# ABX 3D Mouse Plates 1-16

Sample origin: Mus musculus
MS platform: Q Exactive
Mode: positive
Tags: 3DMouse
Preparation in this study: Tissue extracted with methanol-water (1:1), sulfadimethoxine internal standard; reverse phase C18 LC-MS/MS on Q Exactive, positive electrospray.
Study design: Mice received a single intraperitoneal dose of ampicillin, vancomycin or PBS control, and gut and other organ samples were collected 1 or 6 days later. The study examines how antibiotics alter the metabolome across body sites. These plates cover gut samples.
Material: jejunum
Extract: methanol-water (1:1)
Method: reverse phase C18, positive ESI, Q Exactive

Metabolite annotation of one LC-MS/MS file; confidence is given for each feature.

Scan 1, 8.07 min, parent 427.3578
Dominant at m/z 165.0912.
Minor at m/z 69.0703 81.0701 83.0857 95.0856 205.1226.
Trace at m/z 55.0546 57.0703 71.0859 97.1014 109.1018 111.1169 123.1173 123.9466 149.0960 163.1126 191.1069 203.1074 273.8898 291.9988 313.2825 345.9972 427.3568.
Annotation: Ion formula C29H47O2+; adduct and structure open. Likely class: Prenol lipids. (p = 0.99).
Peak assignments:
  m/z 427.3568 C29H47O2+ (precursor)
  m/z 205.1226 C13H17O2+
  m/z 203.1074 C13H15O2+
  m/z 191.1069 C12H15O2+
  m/z 165.0912 C10H13O2+
  m/z 163.1126 C11H15O+
  m/z 149.0960 C10H13O+
  m/z 123.1173 C9H15+
  m/z 97.1014 C7H13+
  m/z 95.0856 C7H11+
  m/z 83.0857 C6H11+
  m/z 81.0701 C6H9+
  m/z 69.0703 C5H9+
  m/z 57.0703 C4H9+

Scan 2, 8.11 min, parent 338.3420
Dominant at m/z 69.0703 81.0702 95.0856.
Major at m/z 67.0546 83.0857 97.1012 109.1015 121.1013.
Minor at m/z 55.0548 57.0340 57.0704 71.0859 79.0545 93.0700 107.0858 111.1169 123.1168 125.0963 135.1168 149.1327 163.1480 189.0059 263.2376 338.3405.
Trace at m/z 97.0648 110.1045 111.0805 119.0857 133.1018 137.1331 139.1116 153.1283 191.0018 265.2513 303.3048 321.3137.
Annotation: [M+H]+ of FA 22:1 amide, C22H43NO; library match, given at the level the spectrum supports. The chain is known only by its carbons and double bonds.
Peak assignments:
  m/z 338.3405 C22H44NO+ (precursor)
  m/z 163.1480 C12H19+
  m/z 153.1283 C10H17O+
  m/z 149.1327 C11H17+
  m/z 139.1116 C9H15O+
  m/z 137.1331 C10H17+
  m/z 135.1168 C10H15+
  m/z 133.1018 C10H13+
  m/z 125.0963 C8H13O+
  m/z 123.1168 C9H15+
  m/z 121.1013 C9H13+
  m/z 119.0857 C9H11+
  m/z 111.1169 C8H15+
  m/z 111.0805 C7H11O+
  m/z 109.1015 C8H13+
  m/z 107.0858 C8H11+
  m/z 97.1012 C7H13+
  m/z 97.0648 C6H9O+
  m/z 95.0856 C7H11+
  m/z 93.0700 C7H9+
  m/z 83.0857 C6H11+
  m/z 81.0702 C6H9+
  m/z 71.0859 C5H11+
  m/z 69.0703 C5H9+
  m/z 67.0546 C5H7+
  m/z 57.0704 C4H9+
  m/z 57.0340 C3H5O+
  m/z 55.0548 C4H7+

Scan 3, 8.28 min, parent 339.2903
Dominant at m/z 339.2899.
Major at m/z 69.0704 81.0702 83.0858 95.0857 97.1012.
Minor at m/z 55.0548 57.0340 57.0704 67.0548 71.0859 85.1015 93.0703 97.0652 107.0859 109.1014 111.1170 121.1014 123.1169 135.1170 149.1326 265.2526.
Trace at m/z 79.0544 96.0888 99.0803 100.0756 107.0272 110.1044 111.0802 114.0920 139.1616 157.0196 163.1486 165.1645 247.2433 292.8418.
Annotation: C21H39O3+; most likely C21H40O4 as [M+H-H2O]+. No structure assigned. (p = 0.98).
Peak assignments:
  m/z 339.2899 C21H39O3+ (precursor)
  m/z 265.2526 C18H33O+ loss of C3H6O2
  m/z 247.2433 C18H31+ loss of C3H8O3
  m/z 165.1645 C12H21+
  m/z 163.1486 C12H19+
  m/z 149.1326 C11H17+
  m/z 135.1170 C10H15+
  m/z 123.1169 C9H15+
  m/z 121.1014 C9H13+
  m/z 111.1170 C8H15+
  m/z 111.0802 C7H11O+
  m/z 109.1014 C8H13+
  m/z 107.0859 C8H11+
  m/z 99.0803 C6H11O+
  m/z 97.1012 C7H13+
  m/z 97.0652 C6H9O+
  m/z 95.0857 C7H11+
  m/z 93.0703 C7H9+
  m/z 85.1015 C6H13+
  m/z 83.0858 C6H11+
  m/z 81.0702 C6H9+
  m/z 79.0544 C6H7+
  m/z 71.0859 C5H11+
  m/z 69.0704 C5H9+
  m/z 67.0548 C5H7+
  m/z 57.0704 C4H9+
  m/z 57.0340 C3H5O+
  m/z 55.0548 C4H7+

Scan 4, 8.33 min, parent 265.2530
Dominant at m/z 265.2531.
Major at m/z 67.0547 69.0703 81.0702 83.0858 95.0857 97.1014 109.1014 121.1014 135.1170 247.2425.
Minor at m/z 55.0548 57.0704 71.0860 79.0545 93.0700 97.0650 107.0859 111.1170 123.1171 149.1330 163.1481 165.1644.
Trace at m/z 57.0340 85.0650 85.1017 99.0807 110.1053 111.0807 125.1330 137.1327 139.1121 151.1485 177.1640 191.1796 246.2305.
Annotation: Ion formula C18H33O+; adduct and structure open. Likely class: Fatty Acyls. (p = 1.00).
Peak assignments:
  m/z 265.2531 C18H33O+ (precursor)
  m/z 247.2425 C18H31+ loss of H2O
  m/z 191.1796 C14H23+ loss of C4H10O
  m/z 177.1640 C13H21+ loss of C5H12O
  m/z 165.1644 C12H21+
  m/z 163.1481 C12H19+
  m/z 151.1485 C11H19+
  m/z 149.1330 C11H17+
  m/z 139.1121 C9H15O+
  m/z 137.1327 C10H17+
  m/z 135.1170 C10H15+
  m/z 125.1330 C9H17+
  m/z 123.1171 C9H15+
  m/z 121.1014 C9H13+
  m/z 111.1170 C8H15+
  m/z 111.0807 C7H11O+
  m/z 109.1014 C8H13+
  m/z 107.0859 C8H11+
  m/z 99.0807 C6H11O+
  m/z 97.1014 C7H13+
  m/z 97.0650 C6H9O+
  m/z 95.0857 C7H11+
  m/z 93.0700 C7H9+
  m/z 85.1017 C6H13+
  m/z 85.0650 C5H9O+
  m/z 83.0858 C6H11+
  m/z 81.0702 C6H9+
  m/z 79.0545 C6H7+
  m/z 71.0860 C5H11+
  m/z 69.0703 C5H9+
  m/z 67.0547 C5H7+
  m/z 57.0704 C4H9+
  m/z 55.0548 C4H7+

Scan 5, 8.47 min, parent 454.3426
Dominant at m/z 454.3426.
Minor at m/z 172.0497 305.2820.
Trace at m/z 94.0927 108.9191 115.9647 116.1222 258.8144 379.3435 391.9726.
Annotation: Unassigned.

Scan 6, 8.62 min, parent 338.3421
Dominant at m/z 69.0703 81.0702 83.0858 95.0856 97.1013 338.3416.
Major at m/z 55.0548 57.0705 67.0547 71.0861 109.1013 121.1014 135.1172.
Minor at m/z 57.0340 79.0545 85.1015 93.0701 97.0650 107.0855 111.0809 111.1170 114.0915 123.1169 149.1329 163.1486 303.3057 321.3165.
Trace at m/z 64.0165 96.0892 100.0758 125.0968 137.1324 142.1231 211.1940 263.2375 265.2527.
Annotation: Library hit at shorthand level: FA 22:1 amide | C22H43NO | [M+H]+.
Peak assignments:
  m/z 338.3416 C22H44NO+ (precursor)
  m/z 163.1486 C12H19+
  m/z 149.1329 C11H17+
  m/z 137.1324 C10H17+
  m/z 135.1172 C10H15+
  m/z 125.0968 C8H13O+
  m/z 123.1169 C9H15+
  m/z 121.1014 C9H13+
  m/z 114.0915 C6H12NO+
  m/z 111.1170 C8H15+
  m/z 111.0809 C7H11O+
  m/z 109.1013 C8H13+
  m/z 107.0855 C8H11+
  m/z 100.0758 C5H10NO+
  m/z 97.1013 C7H13+
  m/z 97.0650 C6H9O+
  m/z 95.0856 C7H11+
  m/z 93.0701 C7H9+
  m/z 85.1015 C6H13+
  m/z 83.0858 C6H11+
  m/z 81.0702 C6H9+
  m/z 71.0861 C5H11+
  m/z 69.0703 C5H9+
  m/z 67.0547 C5H7+
  m/z 57.0705 C4H9+
  m/z 57.0340 C3H5O+
  m/z 55.0548 C4H7+

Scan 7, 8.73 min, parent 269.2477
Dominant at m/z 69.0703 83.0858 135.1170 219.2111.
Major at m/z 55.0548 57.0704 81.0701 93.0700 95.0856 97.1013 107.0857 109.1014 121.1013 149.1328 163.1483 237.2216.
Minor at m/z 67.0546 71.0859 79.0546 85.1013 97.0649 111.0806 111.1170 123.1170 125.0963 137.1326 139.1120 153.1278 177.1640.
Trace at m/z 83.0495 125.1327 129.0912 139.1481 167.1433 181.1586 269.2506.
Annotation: Ion formula C17H33O2+; adduct and structure open. (p = 1.00).
Peak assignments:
  m/z 269.2506 C17H33O2+ (precursor)
  m/z 237.2216 C16H29O+ loss of CH4O
  m/z 219.2111 C16H27+ loss of CH6O2
  m/z 181.1586 C12H21O+ loss of C5H12O
  m/z 167.1433 C11H19O+
  m/z 153.1278 C10H17O+
  m/z 139.1481 C10H19+
  m/z 139.1120 C9H15O+
  m/z 137.1326 C10H17+
  m/z 135.1170 C10H15+
  m/z 129.0912 C7H13O2+
  m/z 125.1327 C9H17+
  m/z 125.0963 C8H13O+
  m/z 123.1170 C9H15+
  m/z 121.1013 C9H13+
  m/z 111.1170 C8H15+
  m/z 111.0806 C7H11O+
  m/z 109.1014 C8H13+
  m/z 107.0857 C8H11+
  m/z 97.1013 C7H13+
  m/z 97.0649 C6H9O+
  m/z 95.0856 C7H11+
  m/z 93.0700 C7H9+
  m/z 85.1013 C6H13+
  m/z 83.0858 C6H11+
  m/z 83.0495 C5H7O+
  m/z 81.0701 C6H9+
  m/z 79.0546 C6H7+
  m/z 71.0859 C5H11+
  m/z 69.0703 C5H9+
  m/z 67.0546 C5H7+
  m/z 57.0704 C4H9+
  m/z 55.0548 C4H7+
Candidates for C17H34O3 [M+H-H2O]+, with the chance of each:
  methyl 7-hydroxyhexadecanoate, CCCCCCCCCC(O)CCCCCC(=O)OC (0.07)
  methyl 10-hydroxyhexadecanoate, CCCCCCC(O)CCCCCCCCC(=O)OC (0.07)
  methyl 8-hydroxyhexadecanoate, CCCCCCCCC(O)CCCCCCC(=O)OC (0.06)
  methyl 6-hydroxyhexadecanoate, CCCCCCCCCCC(O)CCCCC(=O)OC (0.05)
  methyl 9-hydroxyhexadecanoate, CCCCCCCC(O)CCCCCCCC(=O)OC (0.03)
  not listed (0.72)

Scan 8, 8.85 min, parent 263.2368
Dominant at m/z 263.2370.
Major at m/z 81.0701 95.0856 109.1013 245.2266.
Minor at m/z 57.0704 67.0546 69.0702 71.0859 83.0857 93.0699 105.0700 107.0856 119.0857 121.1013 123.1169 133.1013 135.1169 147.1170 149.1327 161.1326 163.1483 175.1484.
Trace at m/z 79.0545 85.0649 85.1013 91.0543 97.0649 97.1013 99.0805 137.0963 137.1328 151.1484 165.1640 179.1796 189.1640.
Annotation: Ion formula C18H31O+; adduct and structure open. (p = 1.00).
Peak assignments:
  m/z 263.2370 C18H31O+ (precursor)
  m/z 245.2266 C18H29+ loss of H2O
  m/z 189.1640 C14H21+ loss of C4H10O
  m/z 179.1796 C13H23+ loss of C5H8O
  m/z 175.1484 C13H19+ loss of C5H12O
  m/z 165.1640 C12H21+ loss of C6H10O
  m/z 163.1483 C12H19+
  m/z 161.1326 C12H17+
  m/z 151.1484 C11H19+
  m/z 149.1327 C11H17+
  m/z 147.1170 C11H15+
  m/z 137.1328 C10H17+
  m/z 137.0963 C9H13O+
  m/z 135.1169 C10H15+
  m/z 133.1013 C10H13+
  m/z 123.1169 C9H15+
  m/z 121.1013 C9H13+
  m/z 119.0857 C9H11+
  m/z 109.1013 C8H13+
  m/z 107.0856 C8H11+
  m/z 105.0700 C8H9+
  m/z 99.0805 C6H11O+
  m/z 97.1013 C7H13+
  m/z 97.0649 C6H9O+
  m/z 95.0856 C7H11+
  m/z 93.0699 C7H9+
  m/z 91.0543 C7H7+
  m/z 85.1013 C6H13+
  m/z 85.0649 C5H9O+
  m/z 83.0857 C6H11+
  m/z 81.0701 C6H9+
  m/z 79.0545 C6H7+
  m/z 71.0859 C5H11+
  m/z 69.0702 C5H9+
  m/z 67.0546 C5H7+
  m/z 57.0704 C4H9+

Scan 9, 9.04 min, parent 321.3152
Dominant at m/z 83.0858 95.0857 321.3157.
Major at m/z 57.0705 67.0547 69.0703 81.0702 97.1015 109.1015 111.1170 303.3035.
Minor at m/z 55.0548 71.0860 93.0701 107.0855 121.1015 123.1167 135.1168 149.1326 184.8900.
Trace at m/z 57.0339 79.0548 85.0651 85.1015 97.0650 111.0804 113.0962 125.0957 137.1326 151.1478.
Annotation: Ion formula C22H41O+; adduct and structure open. (p = 1.00).
Peak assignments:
  m/z 321.3157 C22H41O+ (precursor)
  m/z 149.1326 C11H17+
  m/z 137.1326 C10H17+
  m/z 135.1168 C10H15+
  m/z 123.1167 C9H15+
  m/z 121.1015 C9H13+
  m/z 111.1170 C8H15+
  m/z 111.0804 C7H11O+
  m/z 109.1015 C8H13+
  m/z 107.0855 C8H11+
  m/z 97.1015 C7H13+
  m/z 95.0857 C7H11+
  m/z 93.0701 C7H9+
  m/z 85.1015 C6H13+
  m/z 85.0651 C5H9O+
  m/z 83.0858 C6H11+
  m/z 81.0702 C6H9+
  m/z 79.0548 C6H7+
  m/z 71.0860 C5H11+
  m/z 69.0703 C5H9+
  m/z 67.0547 C5H7+
  m/z 57.0705 C4H9+
  m/z 55.0548 C4H7+

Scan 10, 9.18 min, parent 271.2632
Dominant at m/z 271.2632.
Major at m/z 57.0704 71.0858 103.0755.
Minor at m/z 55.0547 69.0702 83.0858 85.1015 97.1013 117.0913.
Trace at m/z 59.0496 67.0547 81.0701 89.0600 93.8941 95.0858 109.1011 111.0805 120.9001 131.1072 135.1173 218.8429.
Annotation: C17H35O2+; most likely C17H34O2 as [M+H]+. No structure assigned. Likely class: Fatty Acyls. (p = 0.97).
Peak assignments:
  m/z 271.2632 C17H35O2+ (precursor)
  m/z 135.1173 C10H15+
  m/z 131.1072 C7H15O2+
  m/z 117.0913 C6H13O2+
  m/z 111.0805 C7H11O+
  m/z 109.1011 C8H13+
  m/z 103.0755 C5H11O2+
  m/z 97.1013 C7H13+
  m/z 95.0858 C7H11+
  m/z 85.1015 C6H13+
  m/z 83.0858 C6H11+
  m/z 81.0701 C6H9+
  m/z 71.0858 C5H11+
  m/z 69.0702 C5H9+
  m/z 67.0547 C5H7+
  m/z 59.0496 C3H7O+
  m/z 57.0704 C4H9+
  m/z 55.0547 C4H7+
Candidates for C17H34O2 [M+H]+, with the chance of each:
  Methyl hexadecanoate, CCCCCCCCCCCCCCCC(=O)OC (0.37)
  not listed (0.63)

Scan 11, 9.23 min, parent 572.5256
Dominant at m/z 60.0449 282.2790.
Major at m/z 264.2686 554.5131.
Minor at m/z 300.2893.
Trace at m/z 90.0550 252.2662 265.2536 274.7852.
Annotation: C34H70NO5+; most likely C34H69NO5 as [M+H]+. No structure assigned. (p = 0.97).
Peak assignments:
  m/z 554.5131 C34H68NO4+ loss of H2O
  m/z 300.2893 C18H38NO2+
  m/z 282.2790 C18H36NO+
  m/z 265.2536 C18H33O+
  m/z 264.2686 C18H34N+
  m/z 90.0550 C3H8NO2+
  m/z 60.0449 C2H6NO+

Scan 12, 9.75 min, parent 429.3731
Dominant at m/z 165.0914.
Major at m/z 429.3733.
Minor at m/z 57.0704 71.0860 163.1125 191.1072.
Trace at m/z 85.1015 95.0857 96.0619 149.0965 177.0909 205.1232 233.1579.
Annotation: Ion formula C29H49O2+; adduct and structure open. Likely class: Prenol lipids. (p = 0.98).
Peak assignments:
  m/z 429.3733 C29H49O2+ (precursor)
  m/z 205.1232 C13H17O2+
  m/z 191.1072 C12H15O2+
  m/z 177.0909 C11H13O2+
  m/z 165.0914 C10H13O2+
  m/z 163.1125 C11H15O+
  m/z 149.0965 C10H13O+
  m/z 95.0857 C7H11+
  m/z 71.0860 C5H11+
  m/z 57.0704 C4H9+

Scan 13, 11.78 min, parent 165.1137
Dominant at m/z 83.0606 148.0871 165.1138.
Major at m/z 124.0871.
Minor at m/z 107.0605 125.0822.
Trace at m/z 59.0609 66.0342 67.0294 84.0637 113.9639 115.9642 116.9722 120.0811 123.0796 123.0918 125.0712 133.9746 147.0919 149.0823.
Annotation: Ion formula C8H13N4+; adduct and structure open. (p = 1.00).
Peak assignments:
  m/z 165.1138 C8H13N4+ (precursor)
  m/z 149.0823 C7H9N4+ loss of CH4
  m/z 148.0871 C8H10N3+ loss of NH3
  m/z 125.0822 C5H9N4+ loss of C3H4
  m/z 124.0871 C6H10N3+ loss of C2H3N
  m/z 123.0918 C7H11N2+ loss of CH2N2
  m/z 107.0605 C6H7N2+ loss of C2H6N2
  m/z 83.0606 C4H7N2+ loss of C4H6N2
  m/z 66.0342 C4H4N+ loss of C4H9N3
  m/z 59.0609 C2H7N2+

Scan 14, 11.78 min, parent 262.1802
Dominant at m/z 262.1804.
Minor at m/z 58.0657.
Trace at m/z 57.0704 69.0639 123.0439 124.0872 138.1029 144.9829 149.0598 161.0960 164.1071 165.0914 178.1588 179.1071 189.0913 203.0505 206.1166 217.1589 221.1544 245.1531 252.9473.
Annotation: Ion formula C16H24NO2+; adduct and structure open. (p = 1.00).
Peak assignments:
  m/z 262.1804 C16H24NO2+ (precursor)
  m/z 245.1531 C16H21O2+ loss of NH3
  m/z 217.1589 C15H21O+ loss of CH3NO
  m/z 189.0913 C12H13O2+ loss of C4H11N
  m/z 179.1071 C11H15O2+ loss of C5H9N
  m/z 178.1588 C12H20N+ loss of C4H4O2
  m/z 165.0914 C10H13O2+ loss of C6H11N
  m/z 149.0598 C9H9O2+
  m/z 58.0657 C3H8N+
  m/z 57.0704 C4H9+

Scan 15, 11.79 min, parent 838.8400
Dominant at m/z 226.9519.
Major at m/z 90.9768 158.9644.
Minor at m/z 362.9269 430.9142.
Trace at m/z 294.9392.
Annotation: Not annotated.

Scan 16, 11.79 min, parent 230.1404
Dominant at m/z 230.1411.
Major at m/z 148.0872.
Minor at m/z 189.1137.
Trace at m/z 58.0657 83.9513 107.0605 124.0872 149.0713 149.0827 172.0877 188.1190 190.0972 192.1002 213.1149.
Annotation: Ion formula C12H16N5+; adduct and structure open. (p = 1.00).
Peak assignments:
  m/z 230.1411 C12H16N5+ (precursor)
  m/z 189.1137 C10H13N4+ loss of C2H3N
  m/z 149.0827 C7H9N4+ loss of C5H7N
  m/z 148.0872 C8H10N3+ loss of C4H6N2
  m/z 107.0605 C6H7N2+
  m/z 58.0657 C3H8N+
